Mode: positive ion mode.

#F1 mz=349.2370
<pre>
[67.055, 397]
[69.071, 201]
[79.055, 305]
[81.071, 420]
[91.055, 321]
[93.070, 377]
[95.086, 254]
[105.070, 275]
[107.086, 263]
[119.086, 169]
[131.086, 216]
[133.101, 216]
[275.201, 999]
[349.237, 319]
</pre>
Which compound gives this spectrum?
Ion formula C21H33O4+; adduct and structure open. Collision energy 27.5.
Peaks:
- 349.237: C21H33O4+ (precursor)
- 275.201: C18H27O2+
- 133.101: C10H13+
- 131.086: C10H11+
- 119.086: C9H11+
- 107.086: C8H11+
- 105.070: C8H9+
- 95.086: C7H11+
- 93.070: C7H9+
- 91.055: C7H7+
- 81.071: C6H9+
- 79.055: C6H7+
- 69.071: C5H9+
- 67.055: C5H7+
Candidates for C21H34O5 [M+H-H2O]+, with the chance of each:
- 38% CCC=CCC1C(=O)C=CC1CCCCCCCC(=O)OCC(O)CO
- 62% something else

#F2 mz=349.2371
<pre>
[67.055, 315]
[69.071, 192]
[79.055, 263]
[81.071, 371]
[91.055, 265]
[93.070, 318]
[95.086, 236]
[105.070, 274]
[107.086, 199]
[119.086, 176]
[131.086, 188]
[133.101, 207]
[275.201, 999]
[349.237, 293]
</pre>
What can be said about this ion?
Ion formula C21H33O4+; adduct and structure open. Collision energy 27.5.
Peaks:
- 349.237: C21H33O4+ (precursor)
- 275.201: C18H27O2+
- 133.101: C10H13+
- 131.086: C10H11+
- 119.086: C9H11+
- 107.086: C8H11+
- 105.070: C8H9+
- 95.086: C7H11+
- 93.070: C7H9+
- 91.055: C7H7+
- 81.071: C6H9+
- 79.055: C6H7+
- 69.071: C5H9+
- 67.055: C5H7+
Candidates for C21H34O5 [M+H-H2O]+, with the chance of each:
- 38% CCC=CCC1C(=O)C=CC1CCCCCCCC(=O)OCC(O)CO
- 62% something else

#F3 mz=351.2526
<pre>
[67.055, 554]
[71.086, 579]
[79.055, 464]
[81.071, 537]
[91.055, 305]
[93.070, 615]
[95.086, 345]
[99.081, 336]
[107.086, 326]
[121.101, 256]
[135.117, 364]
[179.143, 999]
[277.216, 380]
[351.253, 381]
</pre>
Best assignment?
Ion formula C21H35O4+; adduct and structure open. Collision energy 27.5.
Peaks:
- 351.253: C21H35O4+ (precursor)
- 277.216: C18H29O2+
- 179.143: C12H19O+
- 135.117: C10H15+
- 121.101: C9H13+
- 107.086: C8H11+
- 99.081: C6H11O+
- 95.086: C7H11+
- 93.070: C7H9+
- 91.055: C7H7+
- 81.071: C6H9+
- 79.055: C6H7+
- 71.086: C5H11+
- 67.055: C5H7+

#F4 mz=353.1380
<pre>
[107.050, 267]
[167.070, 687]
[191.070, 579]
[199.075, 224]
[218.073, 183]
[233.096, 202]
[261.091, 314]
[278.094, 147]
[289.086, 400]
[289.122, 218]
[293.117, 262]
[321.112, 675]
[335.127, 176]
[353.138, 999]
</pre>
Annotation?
Ion formula C21H21O5+; adduct and structure open. Collision energy 27.5.
Peaks:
- 353.138: C21H21O5+ (precursor)
- 321.112: C20H17O4+
- 289.086: C19H13O3+
- 278.094: C18H14O3+•
- 261.091: C18H13O2+
- 233.096: C17H13O+
- 218.073: C16H10O+•
- 199.075: C13H11O2+
- 191.070: C11H11O3+
- 167.070: C9H11O3+
- 107.050: C7H7O+

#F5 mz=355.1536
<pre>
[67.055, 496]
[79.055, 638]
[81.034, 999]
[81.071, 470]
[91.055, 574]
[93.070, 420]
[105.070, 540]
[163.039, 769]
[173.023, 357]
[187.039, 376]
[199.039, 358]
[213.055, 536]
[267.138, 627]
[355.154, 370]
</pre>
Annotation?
Ion formula probably C21H23O5+. Collision energy 27.5.
Peaks:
- 355.154: C21H23O5+ (precursor)
- 267.138: C18H19O2+
- 213.055: C13H9O3+
- 199.039: C12H7O3+
- 187.039: C11H7O3+
- 163.039: C9H7O3+
- 105.070: C8H9+
- 93.070: C7H9+
- 91.055: C7H7+
- 81.071: C6H9+
- 81.034: C5H5O+
- 79.055: C6H7+
- 67.055: C5H7+

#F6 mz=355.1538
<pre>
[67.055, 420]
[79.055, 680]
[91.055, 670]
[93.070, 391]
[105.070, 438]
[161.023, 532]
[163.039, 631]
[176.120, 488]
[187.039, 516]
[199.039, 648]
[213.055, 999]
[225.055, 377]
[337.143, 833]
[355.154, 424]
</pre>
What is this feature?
Ion formula C21H23O5+; adduct and structure open. Collision energy 27.5.
Peaks:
- 355.154: C21H23O5+ (precursor)
- 337.143: C21H21O4+
- 225.055: C14H9O3+
- 213.055: C13H9O3+
- 199.039: C12H7O3+
- 187.039: C11H7O3+
- 176.120: C12H16O+•
- 163.039: C9H7O3+
- 161.023: C9H5O3+
- 105.070: C8H9+
- 93.070: C7H9+
- 91.055: C7H7+
- 79.055: C6H7+
- 67.055: C5H7+

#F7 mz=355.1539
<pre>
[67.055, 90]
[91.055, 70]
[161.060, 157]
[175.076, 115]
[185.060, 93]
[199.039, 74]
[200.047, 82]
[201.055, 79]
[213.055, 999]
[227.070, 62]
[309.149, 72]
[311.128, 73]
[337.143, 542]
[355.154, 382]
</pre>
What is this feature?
Ion formula C21H23O5+; adduct and structure open. Collision energy 27.5.
Peaks:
- 355.154: C21H23O5+ (precursor)
- 337.143: C21H21O4+
- 311.128: C19H19O4+
- 309.149: C20H21O3+
- 227.070: C14H11O3+
- 213.055: C13H9O3+
- 201.055: C12H9O3+
- 199.039: C12H7O3+
- 185.060: C12H9O2+
- 175.076: C11H11O2+
- 161.060: C10H9O2+
- 91.055: C7H7+
- 67.055: C5H7+

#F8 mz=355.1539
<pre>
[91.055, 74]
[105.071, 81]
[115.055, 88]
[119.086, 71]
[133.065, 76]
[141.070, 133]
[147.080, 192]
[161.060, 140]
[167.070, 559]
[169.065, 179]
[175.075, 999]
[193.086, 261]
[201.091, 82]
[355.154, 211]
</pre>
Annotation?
Ion formula C21H23O5+; adduct and structure open. Collision energy 27.5.
Peaks:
- 355.154: C21H23O5+ (precursor)
- 201.091: C13H13O2+
- 193.086: C11H13O3+
- 175.075: C11H11O2+
- 169.065: C12H9O+
- 167.070: C9H11O3+
- 161.060: C10H9O2+
- 147.080: C10H11O+
- 141.070: C11H9+
- 133.065: C9H9O+
- 119.086: C9H11+
- 115.055: C9H7+
- 105.071: C8H9+
- 91.055: C7H7+

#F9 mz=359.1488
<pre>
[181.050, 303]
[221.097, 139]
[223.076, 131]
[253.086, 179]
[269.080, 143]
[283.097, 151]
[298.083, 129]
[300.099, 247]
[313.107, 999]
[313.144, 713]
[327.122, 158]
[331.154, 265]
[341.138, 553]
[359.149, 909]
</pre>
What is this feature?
Likely formula C20H22O6 ([M+H]+, ion C20H23O6+). Class: 2-arylbenzofuran flavonoids. Collision energy 27.5.
Peaks:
- 359.149: C20H23O6+ (precursor)
- 341.138: C20H21O5+
- 313.144: C19H21O4+
- 313.107: C18H17O5+
- 300.099: C17H16O5+•
- 298.083: C17H14O5+•
- 283.097: C17H15O4+
- 253.086: C16H13O3+
- 223.076: C15H11O2+
- 221.097: C16H13O+
- 181.050: C9H9O4+
Candidates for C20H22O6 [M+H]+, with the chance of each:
- 44% COc1cc(-c2cc3cc(CCCO)cc(OC)c3o2)cc(OC)c1O
- 56% something else

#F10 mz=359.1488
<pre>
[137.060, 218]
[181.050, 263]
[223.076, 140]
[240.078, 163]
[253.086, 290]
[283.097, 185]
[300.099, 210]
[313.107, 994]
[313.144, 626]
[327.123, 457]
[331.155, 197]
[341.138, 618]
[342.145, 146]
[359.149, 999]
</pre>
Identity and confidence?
Likely formula C20H22O6 ([M+H]+, ion C20H23O6+). Class: 2-arylbenzofuran flavonoids. Collision energy 27.5.
Peaks:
- 359.149: C20H23O6+ (precursor)
- 341.138: C20H21O5+
- 331.155: C19H23O5+
- 327.123: C19H19O5+
- 313.144: C19H21O4+
- 313.107: C18H17O5+
- 283.097: C17H15O4+
- 253.086: C16H13O3+
- 240.078: C15H12O3+•
- 223.076: C15H11O2+
- 181.050: C9H9O4+
- 137.060: C8H9O2+
Candidates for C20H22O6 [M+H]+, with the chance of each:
- 44% COc1cc(-c2cc3cc(CCCO)cc(OC)c3o2)cc(OC)c1O
- 56% something else

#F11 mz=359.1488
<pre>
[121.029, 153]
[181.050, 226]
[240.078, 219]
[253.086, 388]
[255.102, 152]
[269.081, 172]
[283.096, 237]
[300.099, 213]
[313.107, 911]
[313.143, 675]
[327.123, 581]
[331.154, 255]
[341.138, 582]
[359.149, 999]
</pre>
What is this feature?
Likely formula C20H22O6 ([M+H]+, ion C20H23O6+). Class: 2-arylbenzofuran flavonoids. Collision energy 27.5.
Peaks:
- 359.149: C20H23O6+ (precursor)
- 341.138: C20H21O5+
- 331.154: C19H23O5+
- 327.123: C19H19O5+
- 313.143: C19H21O4+
- 313.107: C18H17O5+
- 300.099: C17H16O5+•
- 283.096: C17H15O4+
- 269.081: C16H13O4+
- 255.102: C16H15O3+
- 253.086: C16H13O3+
- 240.078: C15H12O3+•
- 181.050: C9H9O4+
- 121.029: C7H5O2+
Candidates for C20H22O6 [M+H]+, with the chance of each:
- 44% COc1cc(-c2cc3cc(CCCO)cc(OC)c3o2)cc(OC)c1O
- 56% something else

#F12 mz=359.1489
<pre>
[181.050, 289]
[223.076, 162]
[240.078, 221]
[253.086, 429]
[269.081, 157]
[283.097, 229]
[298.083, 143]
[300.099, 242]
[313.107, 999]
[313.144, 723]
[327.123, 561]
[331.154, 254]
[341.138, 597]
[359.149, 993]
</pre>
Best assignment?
Likely formula C20H22O6 ([M+H]+, ion C20H23O6+). Class: 2-arylbenzofuran flavonoids. Collision energy 27.5.
Peaks:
- 359.149: C20H23O6+ (precursor)
- 341.138: C20H21O5+
- 331.154: C19H23O5+
- 327.123: C19H19O5+
- 313.144: C19H21O4+
- 313.107: C18H17O5+
- 300.099: C17H16O5+•
- 298.083: C17H14O5+•
- 283.097: C17H15O4+
- 269.081: C16H13O4+
- 253.086: C16H13O3+
- 240.078: C15H12O3+•
- 223.076: C15H11O2+
- 181.050: C9H9O4+
Candidates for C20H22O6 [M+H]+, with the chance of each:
- 44% COc1cc(-c2cc3cc(CCCO)cc(OC)c3o2)cc(OC)c1O
- 56% something else

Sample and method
Species named by the depositors: Lonicera japonica
MS platform: Q Exactive
Title: Reference metabolome of Lonicera japonica, several tissues, redundant spectra removed
